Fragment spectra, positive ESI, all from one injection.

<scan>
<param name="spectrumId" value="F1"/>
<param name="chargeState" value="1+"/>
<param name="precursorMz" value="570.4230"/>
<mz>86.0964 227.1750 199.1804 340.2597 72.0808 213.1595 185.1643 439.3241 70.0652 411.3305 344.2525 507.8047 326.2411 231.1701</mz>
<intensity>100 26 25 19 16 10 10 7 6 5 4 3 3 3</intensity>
<label>"C5H12N+" "C12H23N2O2+" "C11H23N2O+" "C18H34N3O3+" "C4H10N+" "C11H21N2O2+" "C10H21N2O+" "" "C4H8N+" "" "" "" "" ""</label>
</scan>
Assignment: Ion C29H56N5O6+, likely [M+H]+ of C29H55N5O6; structure open. Likely class: Carboxylic acids and derivatives. Estimated probability 0.99. It comes off at 5.1 min.

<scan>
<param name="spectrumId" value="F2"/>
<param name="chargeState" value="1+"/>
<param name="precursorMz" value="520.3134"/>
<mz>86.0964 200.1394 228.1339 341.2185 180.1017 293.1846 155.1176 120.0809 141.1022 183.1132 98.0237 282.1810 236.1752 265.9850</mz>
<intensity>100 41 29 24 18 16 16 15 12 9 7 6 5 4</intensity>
<label>"C5H12N+" "C9H18N3O2+" "C10H18N3O3+" "C16H29N4O4+ (loss of C10H13NO2)" "C10H14NO2+" "" "C8H15N2O+" "C8H10N+" "C7H13N2O+" "C9H15N2O2+" "C4H4NO2+" "C14H24N3O3+" "C13H22N3O+" ""</label>
</scan>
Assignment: Ion C26H42N5O6+, likely [M+H]+ of C26H41N5O6; structure open. Likely class: Polypeptides. Estimated probability 0.99. It comes off at 5.1 min.
Ranked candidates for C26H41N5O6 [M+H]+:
  COC(=O)C(Cc1ccccc1)NC(=O)C(CC(C)C)NC(=O)C(CC(C)C)NC(=O)C(N)CC(N)=O (in silico): 0.12
  none of these: 0.88

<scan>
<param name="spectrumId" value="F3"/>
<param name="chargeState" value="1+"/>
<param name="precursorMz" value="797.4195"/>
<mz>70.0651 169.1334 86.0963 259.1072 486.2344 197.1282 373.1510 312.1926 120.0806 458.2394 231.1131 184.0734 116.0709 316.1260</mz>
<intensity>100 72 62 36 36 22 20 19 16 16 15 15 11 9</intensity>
<label>"C4H8N+" "C9H17N2O+" "C5H12N+" "C14H15N2O3+" "" "C10H17N2O2+" "" "" "C8H10N+" "" "C13H15N2O2+" "" "C5H10NO2+" "C11H18N5O6+"</label>
</scan>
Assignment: Ion C39H57N8O10+, likely [M+H]+ of C39H56N8O10; structure open. Estimated probability 0.95. It comes off at 5.1 min.

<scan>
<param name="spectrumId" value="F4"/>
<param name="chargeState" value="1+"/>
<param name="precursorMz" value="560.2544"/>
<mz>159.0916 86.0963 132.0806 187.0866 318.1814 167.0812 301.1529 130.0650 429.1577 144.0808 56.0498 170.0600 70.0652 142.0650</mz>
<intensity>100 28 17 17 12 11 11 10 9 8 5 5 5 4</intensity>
<label>"C10H11N2+" "C5H12N+" "C9H10N+" "C11H11N2O+" "C17H24N3O3+" "C8H11N2O2+" "C9H25N4O5S+" "C9H8N+" "C21H25N4O4S+ (loss of C6H13NO2)" "C10H10N+" "C3H6N+" "" "C4H8N+" ""</label>
</scan>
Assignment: Ion C27H38N5O6S+, likely [M+H]+ of C27H37N5O6S; structure open. Likely class: Polypeptides. Estimated probability 0.96. It comes off at 5.1 min.
Ranked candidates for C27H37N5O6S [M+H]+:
  CCC(C)C(NC(=O)C(Cc1c[nH]c2ccccc12)NC(=O)C(CCSC)NC(=O)C1CCC(=O)N1)C(=O)O (in silico): 0.18
  none of these: 0.82

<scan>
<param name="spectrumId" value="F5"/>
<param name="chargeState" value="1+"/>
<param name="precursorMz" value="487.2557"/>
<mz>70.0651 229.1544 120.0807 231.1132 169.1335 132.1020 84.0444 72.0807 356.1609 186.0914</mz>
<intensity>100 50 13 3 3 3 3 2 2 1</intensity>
<label>"C4H8N+" "C11H21N2O3+" "C8H10N+" "" "" "" "" "" "" ""</label>
</scan>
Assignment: The ion is C25H35N4O6+. Estimated probability 0.99. It comes off at 5.1 min.

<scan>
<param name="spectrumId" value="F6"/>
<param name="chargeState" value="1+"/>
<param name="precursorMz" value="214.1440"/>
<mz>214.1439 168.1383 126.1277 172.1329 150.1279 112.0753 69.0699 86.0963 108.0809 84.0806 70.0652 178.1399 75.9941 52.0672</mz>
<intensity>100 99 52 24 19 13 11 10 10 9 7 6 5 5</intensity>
<label>"C11H20NO3+ precursor" "C10H18NO+ (loss of CH2O2)" "C8H16N+ (loss of C3H4O3)" "C9H18NO2+ (loss of C2H2O)" "C10H16N+ (loss of CH2O2 + H2O)" "C6H10NO+ (loss of C5H10O2)" "C5H9+ (loss of C6H11NO3)" "C5H12N+ (loss of C6H8O3)" "C7H10N+ (loss of C4H10O3)" "C5H10N+ (loss of C6H10O3)" "C4H8N+ (loss of C7H12O3)" "" "" ""</label>
</scan>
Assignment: Ion C11H20NO3+, likely [M+H]+ of C11H19NO3; structure open. Likely class: Carboxylic acids and derivatives. Estimated probability 0.96. It comes off at 5.3 min.
Ranked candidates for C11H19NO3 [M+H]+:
  4-methyl-2-[[(Z)-4-oxopent-2-en-2-yl]amino]pentanoic acid, CC(=O)C=C(C)NC(CC(C)C)C(=O)O: 0.30
  CCC(C)C(NC(C)=CC(C)=O)C(=O)O (in silico): 0.03
  none of these: 0.67

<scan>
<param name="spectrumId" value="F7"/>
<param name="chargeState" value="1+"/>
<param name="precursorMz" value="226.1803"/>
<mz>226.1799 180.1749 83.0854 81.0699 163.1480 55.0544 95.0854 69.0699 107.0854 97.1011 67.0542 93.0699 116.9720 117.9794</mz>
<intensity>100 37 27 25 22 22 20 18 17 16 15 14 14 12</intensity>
<label>"C13H24NO2+ precursor" "C12H22N+ (loss of CH2O2)" "C6H11+ (loss of C7H13NO2)" "C6H9+ (loss of C7H15NO2)" "C12H19+ (loss of CH5NO2)" "C4H7+ (loss of C9H17NO2)" "C7H11+ (loss of C6H13NO2)" "C5H9+ (loss of C8H15NO2)" "C8H11+ (loss of C5H13NO2)" "C7H13+ (loss of C6H11NO2)" "C5H7+ (loss of C8H17NO2)" "C7H9+ (loss of C6H15NO2)" "" ""</label>
</scan>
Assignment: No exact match. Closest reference: FA 13:1;O2 ([M+H-H2O]+ 227.1642), shifted by -0.9840 (+HN -O). That gives C13H24NO2+. Most simply O replaced by NH (such as acid to amide), position undetermined. The link is tentative. It comes off at 5.4 min.

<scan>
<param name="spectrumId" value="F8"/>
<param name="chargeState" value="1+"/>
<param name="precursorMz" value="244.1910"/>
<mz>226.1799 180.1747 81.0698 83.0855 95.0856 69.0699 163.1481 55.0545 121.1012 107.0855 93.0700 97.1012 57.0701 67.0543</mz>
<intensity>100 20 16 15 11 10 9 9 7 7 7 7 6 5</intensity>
<label>"C13H24NO2+ (loss of H2O)" "C12H22N+ (loss of CH2O2 + H2O)" "C6H9+ (loss of C7H17NO3)" "C6H11+ (loss of C7H15NO3)" "C7H11+ (loss of C6H15NO3)" "C5H9+ (loss of C8H17NO3)" "C12H19+ (loss of CH7NO3)" "C4H7+ (loss of C9H19NO3)" "C9H13+ (loss of C4H13NO3)" "C8H11+ (loss of C5H15NO3)" "C7H9+ (loss of C6H17NO3)" "C7H13+ (loss of C6H13NO3)" "C4H9+ (loss of C9H17NO3)" "C5H7+ (loss of C8H19NO3)"</label>
</scan>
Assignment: Ion C13H26NO3+, likely [M+H]+ of C13H25NO3; structure open. Likely class: Fatty Acyls. Estimated probability 0.97. It comes off at 5.4 min.
Ranked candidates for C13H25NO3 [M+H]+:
  13-amino-13-oxotridecanoic acid, NC(=O)CCCCCCCCCCCC(=O)O (in silico): 0.21
  none of these: 0.79

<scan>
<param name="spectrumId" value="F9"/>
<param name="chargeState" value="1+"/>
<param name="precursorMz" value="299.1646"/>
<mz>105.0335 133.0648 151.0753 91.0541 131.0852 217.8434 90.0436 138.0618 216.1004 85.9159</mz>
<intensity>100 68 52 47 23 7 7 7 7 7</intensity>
<label>"C7H5O+ (loss of C12H18O2)" "C9H9O+ (loss of C10H14O2)" "C9H11O2+ (loss of C10H12O)" "C7H7+" "C10H11+ (loss of C9H12O3)" "" "" "" "" ""</label>
</scan>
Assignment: The ion is C19H23O3+. Estimated probability 0.99. It comes off at 5.4 min.

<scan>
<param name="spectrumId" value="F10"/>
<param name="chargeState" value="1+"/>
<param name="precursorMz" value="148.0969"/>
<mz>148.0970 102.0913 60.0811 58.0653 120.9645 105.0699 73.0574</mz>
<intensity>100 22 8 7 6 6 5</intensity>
<label>"C6H14NO3+ precursor" "C5H12NO+ (loss of CH2O2)" "C3H10N+ (loss of C3H4O3)" "C3H8N+ (loss of C3H6O3)" "" "" ""</label>
</scan>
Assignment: The ion is C6H14NO3+. Estimated probability 0.99. It comes off at 5.8 min.

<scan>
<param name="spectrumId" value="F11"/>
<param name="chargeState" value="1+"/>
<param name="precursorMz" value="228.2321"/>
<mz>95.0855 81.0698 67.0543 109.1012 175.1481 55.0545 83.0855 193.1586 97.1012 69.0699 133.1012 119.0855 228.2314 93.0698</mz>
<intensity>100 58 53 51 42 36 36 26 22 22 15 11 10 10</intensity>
<label>"C7H11+ (loss of C7H19NO)" "C6H9+ (loss of C8H21NO)" "C5H7+ (loss of C9H23NO)" "C8H13+ (loss of C6H17NO)" "" "C4H7+ (loss of C10H23NO)" "C6H11+ (loss of C8H19NO)" "" "C7H13+ (loss of C7H17NO)" "C5H9+ (loss of C9H21NO)" "" "" "C14H30NO+ precursor" "C7H9+ (loss of C7H21NO)"</label>
</scan>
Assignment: The ion is C14H30NO+. Estimated probability 0.97. It comes off at 5.9 min.

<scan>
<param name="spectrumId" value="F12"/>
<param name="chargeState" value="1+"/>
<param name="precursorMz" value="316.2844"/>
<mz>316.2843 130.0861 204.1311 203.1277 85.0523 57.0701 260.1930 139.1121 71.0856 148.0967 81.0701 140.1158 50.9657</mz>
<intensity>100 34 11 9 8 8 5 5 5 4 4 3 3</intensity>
<label>"C18H38NO3+ precursor" "C6H12NO2+ (loss of C12H26O)" "" "" "" "C4H9+" "" "C9H15O+ (loss of C9H23NO2)" "C5H11+" "C6H14NO3+ (loss of C12H24)" "C6H9+" "" ""</label>
</scan>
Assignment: The ion is C18H38NO3+. Estimated probability 0.97. It comes off at 6.0 min.

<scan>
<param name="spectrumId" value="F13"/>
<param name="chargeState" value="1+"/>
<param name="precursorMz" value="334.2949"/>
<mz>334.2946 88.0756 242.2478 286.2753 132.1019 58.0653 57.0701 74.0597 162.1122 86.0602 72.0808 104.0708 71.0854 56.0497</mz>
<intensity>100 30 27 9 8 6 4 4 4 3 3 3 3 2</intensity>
<label>"C18H40NO4+ precursor" "C4H10NO+" "C15H32NO+ (loss of C3H8O3)" "C17H36NO2+ (loss of CH4O2)" "C6H14NO2+" "C3H8N+" "C4H9+" "C3H8NO+" "C7H16NO3+ (loss of C11H24O)" "C4H8NO+" "C4H10N+" "C4H10NO2+" "C5H11+" "C3H6N+"</label>
</scan>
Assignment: Ion C18H40NO4+, likely [M+H]+ of C18H39NO4; structure open. Estimated probability 0.92. It comes off at 6.0 min.
Ranked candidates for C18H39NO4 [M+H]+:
  CCCCCCCCCCCC[N+]([O-])(CCO)CCOCCO (in silico): 0.12
  3-[2,3-dihydroxypropyl(dodecyl)amino]propane-1,2-diol, CCCCCCCCCCCCN(CC(O)CO)CC(O)CO: 0.11
  none of these: 0.77

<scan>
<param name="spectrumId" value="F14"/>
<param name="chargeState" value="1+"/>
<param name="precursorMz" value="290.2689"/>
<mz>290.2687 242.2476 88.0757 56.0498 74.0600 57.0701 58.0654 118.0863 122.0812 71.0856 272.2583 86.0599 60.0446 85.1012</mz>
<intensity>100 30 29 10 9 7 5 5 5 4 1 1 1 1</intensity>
<label>"C16H36NO3+ precursor" "C15H32NO+ (loss of CH4O2)" "C4H10NO+" "C3H6N+" "C3H8NO+" "C4H9+" "C3H8N+" "C5H12NO2+ (loss of C11H24O)" "C4H12NO3+ (loss of C12H24)" "C5H11+" "C16H34NO2+ (loss of H2O)" "C4H8NO+" "" ""</label>
</scan>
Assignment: The ion is C16H36NO3+. Likely class: Organonitrogen compounds. Estimated probability 0.99. It comes off at 6.0 min.

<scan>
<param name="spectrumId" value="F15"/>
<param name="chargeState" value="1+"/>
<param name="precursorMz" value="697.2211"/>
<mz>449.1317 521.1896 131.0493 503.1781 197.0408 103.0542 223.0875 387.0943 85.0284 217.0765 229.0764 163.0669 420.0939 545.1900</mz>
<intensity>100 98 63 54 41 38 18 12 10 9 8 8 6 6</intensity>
<label>"C22H20F3N2O5+" "C26H28F3N2O6+ (loss of C6H8O6)" "" "" "" "C8H7+" "" "" "C4H5O2+" "" "" "" "" ""</label>
</scan>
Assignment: Ion C32H36F3N2O12+, likely [M+H]+ of C32H35F3N2O12; structure open. Likely class: Indoles and derivatives. Estimated probability 0.93. It comes off at 6.0 min.
Ranked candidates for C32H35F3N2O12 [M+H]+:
  CC(C)(CO)c1cc2cc(NC(=O)C3(c4ccc5c(c4)OC(F)(F)O5)CC3)c(F)cc2n1CC(O)COC1OC(C(=O)O)C(O)C(O)C1O (in silico): 0.07
  CC(C)(COC1OC(C(=O)O)C(O)C(O)C1O)c1cc2cc(NC(=O)C3(c4ccc5c(c4)OC(F)(F)O5)CC3)c(F)cc2n1CC(O)CO (in silico): 0.07
  none of these: 0.86

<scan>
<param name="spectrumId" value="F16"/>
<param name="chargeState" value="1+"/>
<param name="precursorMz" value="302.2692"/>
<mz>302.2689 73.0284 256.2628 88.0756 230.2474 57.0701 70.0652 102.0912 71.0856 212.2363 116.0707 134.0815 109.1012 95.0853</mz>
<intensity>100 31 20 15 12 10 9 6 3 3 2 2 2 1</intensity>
<label>"C17H36NO3+ precursor" "C3H5O2+" "C16H34NO+ (loss of CH2O2)" "C4H10NO+" "C14H32NO+ (loss of C3H4O2)" "C4H9+" "C4H8N+" "C5H12NO+" "C5H11+" "C14H30N+ (loss of C3H6O3)" "C5H10NO2+ (loss of C12H26O)" "C5H12NO3+ (loss of C12H24)" "C8H13+ (loss of C9H23NO3)" "C7H11+"</label>
</scan>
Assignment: Ion C17H36NO3+, likely [M+H]+ of C17H35NO3; structure open. Estimated probability 0.76. It comes off at 6.1 min.

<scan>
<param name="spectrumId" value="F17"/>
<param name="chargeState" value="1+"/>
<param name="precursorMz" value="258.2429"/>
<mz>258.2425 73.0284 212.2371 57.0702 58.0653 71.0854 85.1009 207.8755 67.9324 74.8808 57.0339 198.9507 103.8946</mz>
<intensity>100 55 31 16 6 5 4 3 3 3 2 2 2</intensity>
<label>"C15H32NO2+ precursor" "C3H5O2+ (loss of C12H27N)" "C14H30N+ (loss of CH2O2)" "C4H9+" "C3H8N+" "C5H11+ (loss of C10H21NO2)" "C6H13+ (loss of C9H19NO2)" "" "" "" "C3H5O+" "" ""</label>
</scan>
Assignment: Ion C15H32NO2+, likely [M+H]+ of C15H31NO2; structure open. Likely class: Carboxylic acids and derivatives. Estimated probability 0.84. It comes off at 6.1 min.

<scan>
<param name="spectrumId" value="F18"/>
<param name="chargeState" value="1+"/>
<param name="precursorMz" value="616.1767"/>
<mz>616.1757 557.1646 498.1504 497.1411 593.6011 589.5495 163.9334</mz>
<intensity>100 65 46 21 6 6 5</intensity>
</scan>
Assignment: Not annotated. It comes off at 6.1 min.

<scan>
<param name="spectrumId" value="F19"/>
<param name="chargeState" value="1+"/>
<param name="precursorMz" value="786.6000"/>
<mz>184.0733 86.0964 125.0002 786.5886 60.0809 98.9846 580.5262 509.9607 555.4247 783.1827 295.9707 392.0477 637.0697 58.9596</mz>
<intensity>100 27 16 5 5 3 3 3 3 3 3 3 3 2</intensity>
<label>"C5H15NO4P+" "C5H12N+" "C2H6O4P+" "" "C3H10N+" "" "" "" "" "" "" "" "" ""</label>
</scan>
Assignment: PC 36:2, C44H84NO8P, [M+H]+; phosphatidylcholine by its class-specific fragments. It comes off at 6.1 min.

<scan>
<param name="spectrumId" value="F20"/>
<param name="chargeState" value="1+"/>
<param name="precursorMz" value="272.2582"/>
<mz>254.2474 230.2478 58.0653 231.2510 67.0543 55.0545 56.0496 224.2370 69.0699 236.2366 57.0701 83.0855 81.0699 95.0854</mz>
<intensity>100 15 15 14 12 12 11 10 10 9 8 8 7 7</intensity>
<label>"C16H32NO+ (loss of H2O)" "" "" "" "C5H7+" "C4H7+" "C3H6N+" "C15H30N+ (loss of CH4O2)" "C5H9+" "C16H30N+ (loss of 2 H2O)" "C4H9+" "C6H11+ (loss of C10H23NO2)" "C6H9+ (loss of C10H25NO2)" "C7H11+ (loss of C9H23NO2)"</label>
</scan>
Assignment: Level 3: related to the [M+H]+ ion of 1-(hydroxyamino)pentadecan-2-ol, CCCCCCCCCCCCCC(O)CNO, with +C (+12.0000 Da). That gives C16H33NO2 ([M+H]+). The formula is firmer than the structure. It comes off at 6.2 min.

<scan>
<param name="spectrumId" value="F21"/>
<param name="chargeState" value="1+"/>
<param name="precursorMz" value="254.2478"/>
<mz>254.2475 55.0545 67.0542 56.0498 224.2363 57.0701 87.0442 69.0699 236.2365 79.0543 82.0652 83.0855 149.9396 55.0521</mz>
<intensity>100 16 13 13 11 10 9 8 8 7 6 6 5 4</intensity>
<label>"C16H32NO+ precursor" "C4H7+ (loss of C12H25NO)" "C5H7+ (loss of C11H25NO)" "C3H6N+ (loss of C13H26O)" "C15H30N+ (loss of CH2O)" "C4H9+ (loss of C12H23NO)" "" "C5H9+ (loss of C11H23NO)" "C16H30N+ (loss of H2O)" "C6H7+ (loss of C10H25NO)" "C5H8N+ (loss of C11H24O)" "C6H11+ (loss of C10H21NO)" "" ""</label>
</scan>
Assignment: The ion is C16H32NO+. Estimated probability 1.00. It comes off at 6.2 min.

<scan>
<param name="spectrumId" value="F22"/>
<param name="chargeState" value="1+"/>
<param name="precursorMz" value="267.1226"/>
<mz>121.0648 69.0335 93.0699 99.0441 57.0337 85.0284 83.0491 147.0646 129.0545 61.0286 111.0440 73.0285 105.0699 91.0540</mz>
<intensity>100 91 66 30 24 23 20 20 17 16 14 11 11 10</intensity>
<label>"C8H9O+ (loss of C6H10O4)" "C4H5O+ (loss of C10H14O4)" "C7H9+ (loss of C7H10O5)" "C5H7O2+ (loss of C9H12O3)" "C3H5O+" "C4H5O2+ (loss of C10H14O3)" "C5H7O+ (loss of C9H12O4)" "C6H11O4+ (loss of C8H8O)" "C6H9O3+ (loss of C8H10O2)" "C2H5O2+" "C6H7O2+ (loss of C8H12O3)" "C3H5O2+ (loss of C11H14O3)" "C8H9+ (loss of C6H10O5)" "C7H7+ (loss of C7H12O5)"</label>
</scan>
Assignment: The ion is C14H19O5+. Estimated probability 1.00. It comes off at 6.2 min.
Ranked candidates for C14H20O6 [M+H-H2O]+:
  Cc1ccc(C2OC(CO)C(O)C(C(O)CO)O2)cc1: 0.06
  Cc1ccc(C2OCC(O)C(C(O)C(O)CO)O2)cc1: 0.06
  none of these: 0.88

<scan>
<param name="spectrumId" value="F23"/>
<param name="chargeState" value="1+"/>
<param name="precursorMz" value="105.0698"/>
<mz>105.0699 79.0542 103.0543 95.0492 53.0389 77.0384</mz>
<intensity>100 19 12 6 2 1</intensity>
<label>"C8H9+ precursor" "C6H7+ (loss of C2H2)" "" "" "C4H5+ (loss of C4H4)" "C6H5+ (loss of C2H4)"</label>
</scan>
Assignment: The ion is C8H9+. Estimated probability 1.00. It comes off at 6.2 min.

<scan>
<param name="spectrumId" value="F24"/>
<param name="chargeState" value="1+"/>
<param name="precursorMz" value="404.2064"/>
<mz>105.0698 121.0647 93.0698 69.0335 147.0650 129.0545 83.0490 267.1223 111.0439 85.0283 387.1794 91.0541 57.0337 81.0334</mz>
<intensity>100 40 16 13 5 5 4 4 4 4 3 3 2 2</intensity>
<label>"C8H9+" "C8H9O+" "C7H9+" "C4H5O+" "C6H11O4+" "C6H9O3+" "C5H7O+" "C14H19O5+ (loss of C8H11NO)" "" "" "" "" "" ""</label>
</scan>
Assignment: Ion C22H30NO6+, likely [M+NH4]+ of C22H26O6; structure open. Estimated probability 0.98. It comes off at 6.2 min.
Ranked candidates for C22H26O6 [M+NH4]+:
  Cc1ccc(C2OC3COC(c4ccc(C)cc4)OC3C(C(O)CO)O2)cc1: 0.47
  Cc1ccc(C2OCC(C(O)C(O)C3COC(c4ccc(C)cc4)O3)O2)cc1: 0.09
  Cc1ccccc1C1OC2COC(c3ccccc3C)OC2C(C(O)CO)O1: 0.04
  Cc1ccc(C2OCC(C3OC(c4ccc(C)cc4)OC3C(O)CO)O2)cc1: 0.03
  none of these: 0.37

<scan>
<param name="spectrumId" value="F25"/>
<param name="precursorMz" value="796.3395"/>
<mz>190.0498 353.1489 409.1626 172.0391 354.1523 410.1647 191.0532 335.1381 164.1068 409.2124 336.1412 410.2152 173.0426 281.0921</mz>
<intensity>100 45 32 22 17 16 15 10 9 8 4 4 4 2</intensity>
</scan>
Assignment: Unassigned. It comes off at 6.2 min.

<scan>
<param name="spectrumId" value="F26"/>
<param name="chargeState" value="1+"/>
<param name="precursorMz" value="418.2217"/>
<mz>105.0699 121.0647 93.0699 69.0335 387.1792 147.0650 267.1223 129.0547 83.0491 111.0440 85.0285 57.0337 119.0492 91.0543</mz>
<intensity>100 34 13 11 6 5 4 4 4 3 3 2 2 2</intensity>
<label>"C8H9+" "C8H9O+" "C7H9+" "C4H5O+" "C21H24N4NaO2+ (loss of CH5N)" "" "C13H16N4NaO+ (loss of C9H13NO)" "" "" "" "" "" "" ""</label>
</scan>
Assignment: Formula C22H29N5O2 ([M+Na]+), rings plus double bonds: 11. No structure assigned. It comes off at 6.2 min.

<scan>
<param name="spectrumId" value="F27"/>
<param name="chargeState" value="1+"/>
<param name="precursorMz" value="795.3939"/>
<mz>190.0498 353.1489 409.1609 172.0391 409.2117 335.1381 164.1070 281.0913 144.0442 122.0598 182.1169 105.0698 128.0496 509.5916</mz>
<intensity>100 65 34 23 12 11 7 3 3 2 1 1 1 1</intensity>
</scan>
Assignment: No confident match or formula. It comes off at 6.2 min.

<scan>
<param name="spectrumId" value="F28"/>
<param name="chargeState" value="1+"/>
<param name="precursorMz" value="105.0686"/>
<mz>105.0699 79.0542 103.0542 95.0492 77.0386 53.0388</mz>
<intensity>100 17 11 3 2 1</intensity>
<label>"C8H9+ precursor" "C6H7+ (loss of C2H2)" "" "" "C6H5+ (loss of C2H4)" "C4H5+ (loss of C4H4)"</label>
</scan>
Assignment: The ion is C8H9+. Estimated probability 0.92. It comes off at 6.3 min.

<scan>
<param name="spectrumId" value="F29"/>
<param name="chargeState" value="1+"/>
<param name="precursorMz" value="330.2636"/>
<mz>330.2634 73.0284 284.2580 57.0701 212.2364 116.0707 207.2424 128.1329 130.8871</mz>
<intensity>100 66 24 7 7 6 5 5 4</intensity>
<label>"C18H36NO4+ precursor" "C3H5O2+" "C17H34NO2+ (loss of CH2O2)" "C4H9+" "C14H30N+ (loss of C4H6O4)" "C5H10NO2+" "" "" ""</label>
</scan>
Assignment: The ion is C18H36NO4+. Estimated probability 0.99. It comes off at 6.3 min.

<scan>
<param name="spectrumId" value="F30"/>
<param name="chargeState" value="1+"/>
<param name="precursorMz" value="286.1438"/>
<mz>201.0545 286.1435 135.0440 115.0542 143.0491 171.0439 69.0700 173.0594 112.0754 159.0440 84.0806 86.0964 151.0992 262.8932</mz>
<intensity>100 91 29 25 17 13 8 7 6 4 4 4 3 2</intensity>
<label>"C12H9O3+ (loss of C5H11N)" "C17H20NO3+ precursor" "C8H7O2+ (loss of C9H13NO)" "C9H7+ (loss of C8H13NO3)" "C10H7O+ (loss of C7H13NO2)" "C11H7O2+ (loss of C6H13NO)" "C5H9+" "C11H9O2+ (loss of C6H11NO)" "C6H10NO+ (loss of C11H10O2)" "C10H7O2+ (loss of C7H13NO)" "C5H10N+ tetrahydropyridinium (piperidine type)" "C5H12N+" "" ""</label>
</scan>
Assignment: Putatively Piperine (C17H19NO3, [M+H]+): C(=O)(C=CC=Cc1ccc2c(c1)OCO2)N1CCCCC1. Compound class: Alkaloids and derivatives. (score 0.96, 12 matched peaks). It comes off at 6.3 min.

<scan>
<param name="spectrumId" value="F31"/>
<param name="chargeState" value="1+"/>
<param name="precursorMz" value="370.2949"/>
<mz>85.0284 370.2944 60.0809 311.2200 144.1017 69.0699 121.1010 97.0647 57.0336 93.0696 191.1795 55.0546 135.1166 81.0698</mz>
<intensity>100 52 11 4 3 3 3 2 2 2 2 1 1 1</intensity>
<label>"C4H5O2+" "C21H40NO4+ precursor" "C3H10N+" "" "" "" "" "" "" "" "" "" "" ""</label>
</scan>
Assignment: CAR 14:1, C21H39NO4, [M+H]+; acylcarnitine by its class-specific fragments. It comes off at 6.4 min.

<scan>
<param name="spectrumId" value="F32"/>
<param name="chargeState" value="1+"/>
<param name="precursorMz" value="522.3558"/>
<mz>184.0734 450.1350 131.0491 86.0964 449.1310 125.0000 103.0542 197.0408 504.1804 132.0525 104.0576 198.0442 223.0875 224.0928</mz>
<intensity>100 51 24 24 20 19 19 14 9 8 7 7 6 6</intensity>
<label>"C5H15NO4P+" "" "C9H7O+" "C5H12N+" "" "C2H6O4P+" "C8H7+" "" "" "" "" "" "" "C11H14NO4+"</label>
</scan>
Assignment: Level 3: LPC 18:1 | C26H52NO7P | [M+H]+. Double-bond position and branching are not determined. It comes off at 6.5 min.

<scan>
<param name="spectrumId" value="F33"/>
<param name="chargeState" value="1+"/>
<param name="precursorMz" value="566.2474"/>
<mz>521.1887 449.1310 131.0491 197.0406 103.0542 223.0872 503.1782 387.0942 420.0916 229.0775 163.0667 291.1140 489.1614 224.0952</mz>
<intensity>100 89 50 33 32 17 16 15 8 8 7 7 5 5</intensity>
<label>"C26H28F3N2O6+ (loss of C2H7N)" "C22H20F3N2O5+ (loss of C6H15NO)" "C9H7O+" "" "C8H7+" "" "C26H26F3N2O5+ (loss of C2H9NO)" "C17H16F3NO6+•" "" "" "" "" "C25H24F3N2O5+ (loss of C3H11NO)" ""</label>
</scan>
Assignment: Ion C28H35F3N3O6+, likely [M+H]+ of C28H34F3N3O6; structure open. Likely class: Indoles and derivatives. Estimated probability 0.94. It comes off at 6.5 min.

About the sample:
Organism or sample type: Homo sapiens
Instrument: Q Exactive
Treatment: before Trikafta
Clinical group: cystic fibrosis
Dataset: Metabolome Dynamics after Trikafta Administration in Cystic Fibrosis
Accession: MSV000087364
